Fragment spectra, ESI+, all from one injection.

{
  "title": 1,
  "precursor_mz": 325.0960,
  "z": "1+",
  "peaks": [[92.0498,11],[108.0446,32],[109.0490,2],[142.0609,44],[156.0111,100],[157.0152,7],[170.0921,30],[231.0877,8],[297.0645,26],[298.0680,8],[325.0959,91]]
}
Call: Ion C13H17N4O4S+, likely [M+H]+ of C13H16N4O4S; structure open. Class: Benzene and substituted derivatives. Elutes at 215 s.
Structure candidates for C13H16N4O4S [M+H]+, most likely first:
  0.09 CCOc1nc(NS(=O)(=O)c2ccc(N)cc2)cc(OC)n1 (in silico)
  0.05 CCOc1cc(NS(=O)(=O)c2ccc(N)cc2)nc(OC)n1 (in silico)
  0.03 CCOc1cc(OC)nc(NS(=O)(=O)c2ccc(N)cc2)n1 (in silico)
  0.83 not listed
Annotated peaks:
  325.0959 C13H17N4O4S+ precursor
  231.0877 C11H11N4O2+ (C2H6O2S lost)
  170.0921 C7H12N3O2+
  156.0111 C6H6NO2S+
  142.0609 C5H8N3O2+
  108.0446 C6H6NO+
  92.0498 C6H6N+

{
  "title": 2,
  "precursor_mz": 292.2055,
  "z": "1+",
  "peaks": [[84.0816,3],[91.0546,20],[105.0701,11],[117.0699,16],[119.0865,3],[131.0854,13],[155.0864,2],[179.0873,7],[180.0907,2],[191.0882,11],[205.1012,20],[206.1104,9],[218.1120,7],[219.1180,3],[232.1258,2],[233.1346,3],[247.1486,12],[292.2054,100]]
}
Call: Ion C21H26N+, likely [M+H]+ of C21H25N; structure open. Elutes at 243 s.
Structure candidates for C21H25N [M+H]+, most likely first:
  0.30 Melitracen, CN(C)CCC=C1c2ccccc2C(C)(C)c2ccccc21
  0.09 CN(C)CCCC12CCC(c3ccccc31)c1ccccc12
  0.07 CC1Cc2ccccc2C(=CCCN(C)C)c2ccccc21
  0.04 CNCCCCC12CCC(c3ccccc31)c1ccccc12 (in silico)
  0.50 not listed
Annotated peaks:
  292.2054 C21H26N+ precursor
  247.1486 C19H19+ (C2H7N lost)
  206.1104 C16H14+•
  205.1012 C16H13+ (C5H13N lost)
  155.0864 C12H11+
  131.0854 C10H11+
  119.0865 C9H11+
  117.0699 C9H9+
  105.0701 C8H9+
  91.0546 C7H7+
  84.0816 C5H10N+

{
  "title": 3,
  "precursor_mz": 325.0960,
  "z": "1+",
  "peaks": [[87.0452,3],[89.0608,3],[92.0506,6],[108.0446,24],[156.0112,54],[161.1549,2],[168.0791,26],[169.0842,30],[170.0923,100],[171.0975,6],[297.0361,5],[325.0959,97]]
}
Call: Ion C13H17N4O4S+, likely [M+H]+ of C13H16N4O4S; structure open. Class: Benzene and substituted derivatives. Elutes at 247 s.
Structure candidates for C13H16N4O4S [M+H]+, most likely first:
  0.24 COc1cc(N(C)S(=O)(=O)c2ccc(N)cc2)nc(OC)n1
  0.06 COc1cc(OC)nc(N(C)S(=O)(=O)c2ccc(N)cc2)n1
  0.70 not listed
Annotated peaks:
  325.0959 C13H17N4O4S+ precursor
  170.0923 C7H12N3O2+
  169.0842 C7H11N3O2+•
  168.0791 C9H12O3+•
  156.0112 C6H6NO2S+
  108.0446 C6H6NO+
  92.0506 C6H6N+

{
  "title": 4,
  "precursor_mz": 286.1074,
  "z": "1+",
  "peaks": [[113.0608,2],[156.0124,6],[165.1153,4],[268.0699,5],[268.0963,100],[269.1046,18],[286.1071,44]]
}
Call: The ion is C16H16NO4+. Class: Coumarins and derivatives. Elutes at 258 s.
Annotated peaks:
  286.1071 C16H16NO4+ precursor
  269.1046 C16H15NO3+•
  268.0963 C16H14NO3+ (H2O lost)

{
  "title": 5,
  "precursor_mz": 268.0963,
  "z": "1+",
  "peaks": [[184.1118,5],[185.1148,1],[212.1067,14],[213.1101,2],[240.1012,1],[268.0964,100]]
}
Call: The ion is C16H14NO3+. Class: Coumarins and derivatives. Elutes at 259 s.
Structure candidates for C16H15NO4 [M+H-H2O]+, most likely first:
  0.30 Coumarin 343, O=C(O)c1cc2cc3c4c(c2oc1=O)CCCN4CCC3
  0.70 not listed
Annotated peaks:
  268.0964 C16H14NO3+ precursor
  212.1067 C14H14NO+ (C2O2 lost)
  184.1118 C13H14N+ (C3O3 lost)

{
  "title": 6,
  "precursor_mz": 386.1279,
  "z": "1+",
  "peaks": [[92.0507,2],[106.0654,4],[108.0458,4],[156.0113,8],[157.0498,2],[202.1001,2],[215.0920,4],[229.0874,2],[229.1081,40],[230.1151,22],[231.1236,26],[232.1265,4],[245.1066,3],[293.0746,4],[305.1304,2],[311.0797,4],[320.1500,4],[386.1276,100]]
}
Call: Ion C18H20N5O3S+, likely [M+H]+ of C18H19N5O3S; structure open. Class: Benzene and substituted derivatives. Elutes at 275 s.
Structure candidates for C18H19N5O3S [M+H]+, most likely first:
  0.11 Nc1ccc(S(=O)(=O)Nc2nc3ccccc3nc2N2CCOCC2)cc1
  0.89 not listed
Annotated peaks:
  386.1276 C18H20N5O3S+ precursor
  293.0746 C17H13N2OS+ (CH7N3O2 lost)
  231.1236 C12H15N4O+
  229.1081 C12H13N4O+
  156.0113 C6H6NO2S+
  106.0654 C7H8N+
  92.0507 C6H6N+

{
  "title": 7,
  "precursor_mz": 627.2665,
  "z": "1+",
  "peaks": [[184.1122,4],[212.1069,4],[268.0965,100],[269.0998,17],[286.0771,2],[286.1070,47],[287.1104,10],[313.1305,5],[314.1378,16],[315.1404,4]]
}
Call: The ion is C36H39N2O8+. Class: Coumarins and derivatives. Elutes at 285 s.
Structure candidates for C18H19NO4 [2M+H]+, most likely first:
  0.30 Coumarin 314, CCOC(=O)c1cc2cc3c4c(c2oc1=O)CCCN4CCC3
  0.70 not listed
Annotated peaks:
  314.1378 C15H22O7+•
  286.1070 C16H16NO4+
  268.0965 C16H14NO3+
  212.1069 C14H14NO+

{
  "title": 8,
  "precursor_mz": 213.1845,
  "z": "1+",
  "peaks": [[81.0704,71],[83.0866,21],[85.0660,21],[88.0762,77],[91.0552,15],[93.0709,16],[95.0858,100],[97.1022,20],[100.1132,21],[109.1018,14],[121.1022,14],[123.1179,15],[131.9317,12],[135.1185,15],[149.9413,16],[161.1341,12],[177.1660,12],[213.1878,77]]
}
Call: Ion C13H25O2+, likely [M+H]+ of C13H24O2; structure open. Elutes at 292 s.
Annotated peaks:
  213.1878 C13H25O2+ precursor
  123.1179 C9H15+ (C4H10O2 lost)
  109.1018 C8H13+
  97.1022 C7H13+
  95.0858 C7H11+
  93.0709 C7H9+
  91.0552 C7H7+
  83.0866 C6H11+
  81.0704 C6H9+

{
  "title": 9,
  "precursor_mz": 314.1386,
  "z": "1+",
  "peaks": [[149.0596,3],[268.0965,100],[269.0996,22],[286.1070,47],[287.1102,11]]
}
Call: Coumarin 314, CCOC(=O)c1cc2cc3c4c(c2oc1=O)CCCN4CCC3; C18H19NO4, [M+H]+. No standard was run. Class: Coumarins and derivatives. Elutes at 309 s.
Structure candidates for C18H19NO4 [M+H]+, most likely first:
  0.95 Coumarin 314, CCOC(=O)c1cc2cc3c4c(c2oc1=O)CCCN4CCC3
  0.05 not listed
Annotated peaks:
  286.1070 C16H16NO4+ (C2H4 lost)
  268.0965 C16H14NO3+ (C2H6O lost)

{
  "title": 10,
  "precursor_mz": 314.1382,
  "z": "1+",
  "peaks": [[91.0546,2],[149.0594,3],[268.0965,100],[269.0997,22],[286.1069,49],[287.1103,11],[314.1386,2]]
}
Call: Coumarin 314, CCOC(=O)c1cc2cc3c4c(c2oc1=O)CCCN4CCC3; C18H19NO4, [M+H]+. No standard was run. Class: Coumarins and derivatives. Elutes at 329 s.
Structure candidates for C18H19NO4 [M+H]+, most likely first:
  0.95 Coumarin 314, CCOC(=O)c1cc2cc3c4c(c2oc1=O)CCCN4CCC3
  0.05 not listed
Annotated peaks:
  314.1386 C18H20NO4+ precursor
  286.1069 C16H16NO4+ (C2H4 lost)
  268.0965 C16H14NO3+ (C2H6O lost)

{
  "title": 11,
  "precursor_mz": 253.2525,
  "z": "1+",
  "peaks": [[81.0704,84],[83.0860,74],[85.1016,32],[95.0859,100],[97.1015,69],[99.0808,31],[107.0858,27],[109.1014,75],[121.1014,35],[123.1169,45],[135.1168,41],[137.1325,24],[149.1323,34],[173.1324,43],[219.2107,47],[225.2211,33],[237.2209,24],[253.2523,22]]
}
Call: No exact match. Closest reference: FA 16:1 methyl ester ([M+H]+ 269.2475), shifted by -15.9949 (-O). 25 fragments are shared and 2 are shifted. So [M+H]+ of C17H32O. Most simply one oxygen fewer (a deoxy form), position undetermined. The link is tentative. Elutes at 330 s.
Annotated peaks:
  253.2523 C17H33O+ precursor
  237.2209 C16H29O+ (CH4 lost)
  219.2107 C16H27+ (CH6O lost)
  137.1325 C10H17+
  135.1168 C10H15+
  123.1169 C9H15+
  121.1014 C9H13+
  109.1014 C8H13+
  107.0858 C8H11+
  99.0808 C6H11O+
  97.1015 C7H13+
  95.0859 C7H11+
  85.1016 C6H13+
  83.0860 C6H11+
  81.0704 C6H9+

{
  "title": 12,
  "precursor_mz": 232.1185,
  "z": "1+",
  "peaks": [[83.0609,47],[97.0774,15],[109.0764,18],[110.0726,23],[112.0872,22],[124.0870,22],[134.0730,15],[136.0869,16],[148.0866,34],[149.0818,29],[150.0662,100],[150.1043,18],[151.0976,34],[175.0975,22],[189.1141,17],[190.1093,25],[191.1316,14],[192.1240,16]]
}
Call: The ion is C11H14N5O+. Another ion of the same compound would help confirm this. Elutes at 415 s.
Annotated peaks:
  190.1093 C9H12N5+ (C2H2O lost)
  189.1141 C10H13N4+ (HNCO lost)
  175.0975 C9H11N4+ (C2H3NO lost)
  151.0976 C7H11N4+ (C4H3NO lost)
  150.0662 C7H8N3O+ (C4H6N2 lost)
  149.0818 C7H9N4+ (C4H5NO lost)
  148.0866 C8H10N3+ (C3H4N2O lost)
  136.0869 C7H10N3+ (C4H4N2O lost)
  124.0870 C6H10N3+
  112.0872 C5H10N3+
  109.0764 C6H9N2+
  83.0609 C4H7N2+

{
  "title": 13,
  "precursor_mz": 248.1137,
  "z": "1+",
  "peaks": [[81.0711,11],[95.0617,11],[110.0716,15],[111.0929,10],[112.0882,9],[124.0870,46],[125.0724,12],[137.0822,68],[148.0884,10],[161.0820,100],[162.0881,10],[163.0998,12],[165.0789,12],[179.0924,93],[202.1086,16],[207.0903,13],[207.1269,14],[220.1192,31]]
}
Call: Tentative composition C11H14N5O2+. Elutes at 445 s.
Annotated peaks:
  220.1192 C10H14N5O+ (CO lost)
  202.1086 C10H12N5+ (CH2O2 lost)
  179.0924 C8H11N4O+ (C3H3NO lost)
  165.0789 C9H11NO2+•
  161.0820 C8H9N4+ (C3H5NO2 lost)
  137.0822 C6H9N4+
  124.0870 C6H10N3+
  110.0716 C5H8N3+

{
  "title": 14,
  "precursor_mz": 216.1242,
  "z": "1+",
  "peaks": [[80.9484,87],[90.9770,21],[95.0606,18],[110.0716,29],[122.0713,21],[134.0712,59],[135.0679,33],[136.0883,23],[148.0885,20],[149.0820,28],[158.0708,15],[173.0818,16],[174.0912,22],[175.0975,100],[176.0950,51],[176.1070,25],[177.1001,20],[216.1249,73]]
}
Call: The ion is C11H14N5+. Another ion of the same compound would help confirm this. Elutes at 450 s.
Annotated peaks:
  216.1249 C11H14N5+ precursor
  176.1070 C9H12N4+•
  175.0975 C9H11N4+ (C2H3N lost)
  174.0912 C9H10N4+•
  173.0818 C9H9N4+ (C2H5N lost)
  158.0708 C9H8N3+ (C2H6N2 lost)
  149.0820 C7H9N4+ (C4H5N lost)
  134.0712 C7H8N3+ (C4H6N2 lost)
  122.0713 C6H8N3+ (C5H6N2 lost)
  110.0716 C5H8N3+
  95.0606 C5H7N2+

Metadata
MS platform: Orbitrap (Q-Exactive)
Study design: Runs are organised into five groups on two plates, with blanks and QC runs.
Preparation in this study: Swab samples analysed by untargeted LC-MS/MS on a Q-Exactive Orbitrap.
Run details: run type: pooled QC
